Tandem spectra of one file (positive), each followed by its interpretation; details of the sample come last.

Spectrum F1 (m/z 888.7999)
67.0544|44 (C5H7+)
69.0700|43 (C5H9+)
71.0856|29 (C5H11+)
81.0700|80 (C6H9+)
83.0856|54 (C6H11+)
95.0856|93 (C7H11+)
97.1013|46 (C7H13+)
109.1012|57 (C8H13+)
111.1170|22 (C8H15+)
121.1012|35 (C9H13+)
123.1169|31 (C9H15+)
135.1169|36 (C10H15+)
149.1325|20 (C11H17+)
265.2524|28 (C18H33O+)
589.5191|100 (C38H69O4+)
591.5352|63 (C38H71O4+)
601.5190|44 (C39H69O4+)
603.5342|29 (C39H71O4+)
Result: triacylglycerol; TG 53:3; C56H102O6; [M+NH4]+.

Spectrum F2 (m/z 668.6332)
71.0856|4
81.0700|7 (C6H9+)
83.0856|4
95.0857|9 (C7H11+)
109.1014|9 (C8H13+)
123.1171|4 (C9H15+)
135.1167|11 (C10H15+)
147.1170|18 (C11H15+)
149.1324|6 (C11H17+)
161.1325|16 (C12H17+)
175.1485|7 (C13H19+)
189.1637|4
203.1802|5 (C15H23+)
215.1797|5 (C16H23+)
233.2270|4 (C17H29+)
243.2106|4 (C18H27+)
259.2428|4 (C19H31+)
369.3515|100 (C27H45+)
Result: Lipid: CE 18:1 (C45H78O2, [M+NH4]+).

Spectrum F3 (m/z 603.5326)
67.0542|19 (C5H7+)
69.0700|26 (C5H9+)
79.0542|5 (C6H7+)
81.0699|25 (C6H9+)
83.0856|20 (C6H11+)
93.0698|7 (C7H9+)
95.0856|28 (C7H11+)
97.1013|16 (C7H13+)
107.0855|6 (C8H11+)
109.1013|13 (C8H13+)
111.1169|6 (C8H15+)
121.1011|15 (C9H13+)
123.1166|4 (C9H15+)
135.1169|13 (C10H15+)
149.1322|6 (C11H17+)
247.2419|4 (C18H31+)
265.2520|11 (C18H33O+)
603.5343|100 (C39H71O4+ precursor)
Result: The ion is C39H71O4+. Class: Glycerolipids. May be an in-source fragment of F1.
